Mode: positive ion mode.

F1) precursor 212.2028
pic 95.0864 / 4 <C7H11+>
pic 97.1020 / 9 <C7H13+>
pic 100.0766 / 5 <C5H10NO+>
pic 111.0814 / 3
pic 111.1177 / 4 <C8H15+>
pic 114.0923 / 7 <C6H12NO+>
pic 121.1021 / 5
pic 125.0971 / 4 <C8H13O+>
pic 128.1081 / 6 <C7H14NO+>
pic 135.1178 / 4 <C10H15+>
pic 142.1237 / 4 <C8H16NO+>
pic 177.1652 / 29 <C13H21+>
pic 195.1758 / 24 <C13H23O+>
pic 212.2025 / 100 <C13H26NO+ precursor>
Annotation: Level 3: related to the [M+H]+ ion of delta-Tridecalactone, CCCCCCCCC1CCCC(=O)O1, with +HN -O (-0.9840 Da). Formula C13H25NO, [M+H]+. Reads as O replaced by NH (such as acid to amide). The link is tentative. RT 34.0 min.

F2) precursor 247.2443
pic 93.0708 / 18 <C7H9+>
pic 95.0864 / 22 <C7H11+>
pic 107.0865 / 25 <C8H11+>
pic 109.1022 / 15 <C8H13+>
pic 121.1022 / 41 <C9H13+>
pic 123.1180 / 8 <C9H15+>
pic 135.1180 / 60 <C10H15+>
pic 149.1338 / 42 <C11H17+>
pic 163.1496 / 26 <C12H19+>
pic 165.1652 / 6 <C12H21+>
pic 177.1654 / 16 <C13H21+>
pic 191.1812 / 13 <C14H23+>
pic 205.1968 / 6 <C15H25+>
pic 247.2442 / 100 <C18H31+ precursor>
Annotation: Composition C18H31+; not identified further. Possibly formed in the source. RT 33.8 min.

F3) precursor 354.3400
pic 95.0864 / 30 <C7H11+>
pic 97.1020 / 53 <C7H13+>
pic 109.1021 / 29 <C8H13+>
pic 111.1178 / 50 <C8H15+>
pic 123.1179 / 20 <C9H15+>
pic 125.1334 / 25 <C9H17+>
pic 179.1444 / 20 <C12H19O+>
pic 193.1601 / 21 <C13H21O+>
pic 291.3069 / 29 <C21H39+>
pic 301.2915 / 52 <C22H37+>
pic 309.3176 / 19 <C21H41O+>
pic 319.3020 / 93 <C22H39O+>
pic 337.3128 / 100 <C22H41O2+>
pic 354.3395 / 71 <C22H44NO2+ precursor>
Annotation: Composition C22H44NO2+; not identified further. RT 28.1 min.

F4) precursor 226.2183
pic 95.0864 / 5 <C7H11+>
pic 97.1021 / 6 <C7H13+>
pic 100.0766 / 5 <C5H10NO+>
pic 109.1021 / 5 <C8H13+>
pic 111.1178 / 7 <C8H15+>
pic 114.0923 / 9 <C6H12NO+>
pic 121.1022 / 5 <C9H13+>
pic 128.1081 / 6 <C7H14NO+>
pic 135.1180 / 7
pic 142.1238 / 5 <C8H16NO+>
pic 156.1397 / 4 <C9H18NO+>
pic 191.1810 / 28 <C14H23+>
pic 209.1918 / 22 <C14H25O+>
pic 226.2185 / 100 <C14H28NO+ precursor>
Annotation: Composition C14H28NO+; not identified further. Class: Fatty Acyls. RT 33.9 min.

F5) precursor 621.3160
pic 159.0818 / 3 <C11H11O+>
pic 213.1654 / 3 <C16H21+>
pic 215.1447 / 8 <C15H19O+>
pic 223.0537 / 10 <C11H12O3P+>
pic 271.2078 / 15 <C19H27O+>
pic 279.1167 / 16 <C15H20O3P+>
pic 335.1798 / 11 <C19H28O3P+>
pic 353.1905 / 3 <C19H30O4P+>
pic 377.0943 / 3 <C15H23O7P2+>
pic 433.1577 / 21 <C19H31O7P2+>
pic 453.1262 / 11 <C21H27O7P2+>
pic 509.1891 / 28 <C25H35O7P2+>
pic 565.2523 / 6 <C29H43O7P2+>
pic 621.3152 / 100 <C33H51O7P2+ precursor>
Annotation: Likely formula C33H50O7P2 ([M+H]+, ion C33H51O7P2+). Class: Benzene and substituted derivatives. RT 28.9 min.
Possible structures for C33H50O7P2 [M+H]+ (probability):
  CC(C)(C)c1ccc(OP2OCC3(CO2)COP(=O)(Oc2ccc(C(C)(C)C)cc2C(C)(C)C)OC3)c(C(C)(C)C)c1: 30%
  CC(C)(C)c1ccc(OP2(=O)OCC3(CO2)COP(=O)(c2ccc(C(C)(C)C)cc2C(C)(C)C)OC3)c(C(C)(C)C)c1 (in silico): 4%
  other: 66%

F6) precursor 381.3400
pic 95.0864 / 13 <C7H11+>
pic 97.1020 / 30 <C7H13+>
pic 109.1021 / 11 <C8H13+>
pic 111.1178 / 26 <C8H15+>
pic 125.1334 / 11 <C9H17+>
pic 273.2596 / 13
pic 281.2861 / 24 <C19H37O+>
pic 291.2704 / 44 <C20H35O+>
pic 309.2810 / 52 <C20H37O2+>
pic 320.2285 / 23
pic 327.2918 / 100 <C20H39O3+>
pic 338.2392 / 27
pic 363.3290 / 14 <C24H43O2+>
pic 381.3402 / 48 <C24H45O3+ precursor>
Annotation: Composition C24H45O3+; not identified further. RT 33.6 min.

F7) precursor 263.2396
pic 95.0864 / 12 <C7H11+>
pic 109.1022 / 12 <C8H13+>
pic 121.1022 / 3 <C9H13+>
pic 123.1179 / 8 <C9H15+>
pic 135.1180 / 3 <C10H15+>
pic 137.1336 / 5 <C10H17+>
pic 147.1181 / 3 <C11H15+>
pic 149.1337 / 3 <C11H17+>
pic 151.1494 / 3 <C11H19+>
pic 163.1496 / 3 <C12H19+>
pic 165.1652 / 3 <C12H21+>
pic 175.1495 / 3 <C13H19+>
pic 245.2286 / 17 <C18H29+>
pic 263.2392 / 100 <C18H31O+ precursor>
Annotation: Composition C18H31O+; not identified further. RT 29.1 min.

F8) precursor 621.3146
pic 147.1180 / 2 <C11H15+>
pic 215.1445 / 4 <C15H19O+>
pic 223.0536 / 5 <C11H12O3P+>
pic 244.9993 / 2 <C5H11O7P2+>
pic 271.2077 / 7 <C19H27O+>
pic 279.1166 / 8 <C15H20O3P+>
pic 335.1797 / 5 <C19H28O3P+>
pic 353.1894 / 2 <C19H30O4P+>
pic 377.0941 / 3 <C15H23O7P2+>
pic 433.1576 / 21 <C19H31O7P2+>
pic 453.1261 / 5 <C21H27O7P2+>
pic 509.1893 / 15 <C25H35O7P2+>
pic 565.2544 / 3 <C29H43O7P2+>
pic 621.3151 / 100 <C33H51O7P2+ precursor>
Annotation: Likely formula C33H50O7P2 ([M+H]+, ion C33H51O7P2+). Class: Benzene and substituted derivatives. RT 32.1 min.
Possible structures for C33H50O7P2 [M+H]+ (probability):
  CC(C)(C)c1ccc(OP2OCC3(CO2)COP(=O)(Oc2ccc(C(C)(C)C)cc2C(C)(C)C)OC3)c(C(C)(C)C)c1: 30%
  CC(C)(C)c1ccc(OP2(=O)OCC3(CO2)COP(=O)(c2ccc(C(C)(C)C)cc2C(C)(C)C)OC3)c(C(C)(C)C)c1 (in silico): 4%
  other: 66%

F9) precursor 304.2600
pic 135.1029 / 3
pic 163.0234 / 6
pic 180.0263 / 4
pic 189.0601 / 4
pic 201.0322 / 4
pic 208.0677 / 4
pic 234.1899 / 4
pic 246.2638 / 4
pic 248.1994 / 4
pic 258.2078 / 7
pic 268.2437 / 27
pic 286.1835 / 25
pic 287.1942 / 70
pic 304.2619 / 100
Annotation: Not annotated. RT 29.4 min.

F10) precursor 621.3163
pic 147.1182 / 4 <C11H15+>
pic 159.0818 / 4 <C11H11O+>
pic 213.1656 / 4 <C16H21+>
pic 215.1449 / 11 <C15H19O+>
pic 223.0538 / 15 <C11H12O3P+>
pic 271.2080 / 19 <C19H27O+>
pic 279.1169 / 22 <C15H20O3P+>
pic 335.1800 / 12 <C19H28O3P+>
pic 377.0949 / 5 <C15H23O7P2+>
pic 433.1580 / 30 <C19H31O7P2+>
pic 453.1269 / 16 <C21H27O7P2+>
pic 509.1896 / 34 <C25H35O7P2+>
pic 565.2527 / 5 <C29H43O7P2+>
pic 621.3157 / 100 <C33H51O7P2+ precursor>
Annotation: Likely formula C33H50O7P2 ([M+H]+, ion C33H51O7P2+). Class: Benzene and substituted derivatives. RT 30.0 min.
Possible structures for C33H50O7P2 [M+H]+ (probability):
  CC(C)(C)c1ccc(OP2OCC3(CO2)COP(=O)(Oc2ccc(C(C)(C)C)cc2C(C)(C)C)OC3)c(C(C)(C)C)c1: 30%
  CC(C)(C)c1ccc(OP2(=O)OCC3(CO2)COP(=O)(c2ccc(C(C)(C)C)cc2C(C)(C)C)OC3)c(C(C)(C)C)c1 (in silico): 4%
  other: 66%

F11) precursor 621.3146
pic 147.1182 / 2 <C11H15+>
pic 215.1451 / 4 <C15H19O+>
pic 223.0539 / 5 <C11H12O3P+>
pic 244.9997 / 2 <C5H11O7P2+>
pic 271.2082 / 8 <C19H27O+>
pic 279.1171 / 8 <C15H20O3P+>
pic 295.1118 / 2 <C15H20O4P+>
pic 335.1800 / 6 <C19H28O3P+>
pic 377.0954 / 3 <C15H23O7P2+>
pic 433.1581 / 23 <C19H31O7P2+>
pic 453.1267 / 5 <C21H27O7P2+>
pic 509.1899 / 15 <C25H35O7P2+>
pic 565.2527 / 3 <C29H43O7P2+>
pic 621.3159 / 100 <C33H51O7P2+ precursor>
Annotation: Likely formula C33H50O7P2 ([M+H]+, ion C33H51O7P2+). Class: Benzene and substituted derivatives. RT 33.2 min.
Possible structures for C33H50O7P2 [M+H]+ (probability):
  CC(C)(C)c1ccc(OP2OCC3(CO2)COP(=O)(Oc2ccc(C(C)(C)C)cc2C(C)(C)C)OC3)c(C(C)(C)C)c1: 30%
  CC(C)(C)c1ccc(OP2(=O)OCC3(CO2)COP(=O)(c2ccc(C(C)(C)C)cc2C(C)(C)C)OC3)c(C(C)(C)C)c1 (in silico): 4%
  other: 66%

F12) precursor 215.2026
pic 95.0863 / 10 <C7H11+>
pic 97.1021 / 9 <C7H13+>
pic 101.0606 / 6 <C5H9O2+>
pic 103.0762 / 44 <C5H11O2+>
pic 109.1021 / 4 <C8H13+>
pic 117.0920 / 20 <C6H13O2+>
pic 121.1022 / 4
pic 125.0972 / 4
pic 131.1077 / 10 <C7H15O2+>
pic 139.1130 / 4
pic 145.1236 / 7 <C8H17O2+>
pic 159.1394 / 5 <C9H19O2+>
pic 177.1653 / 6
pic 215.2023 / 100 <C13H27O2+ precursor>
Annotation: Likely formula C13H26O2 ([M+H]+, ion C13H27O2+). RT 29.9 min.
Possible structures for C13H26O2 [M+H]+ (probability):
  Methyl laurate, CCCCCCCCCCCC(=O)OC: 9%
  Tridecanoic acid, CCCCCCCCCCCCC(=O)O: 7%
  other: 84%

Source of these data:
Species: Mus musculus
Mass spectrometer: LTQ Orbitrap Velos
Preparation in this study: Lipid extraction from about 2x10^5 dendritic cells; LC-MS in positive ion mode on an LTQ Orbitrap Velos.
Treatment: untreated
Time: 0 h
Method: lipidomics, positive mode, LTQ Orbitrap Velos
Material: dendritic cells
Data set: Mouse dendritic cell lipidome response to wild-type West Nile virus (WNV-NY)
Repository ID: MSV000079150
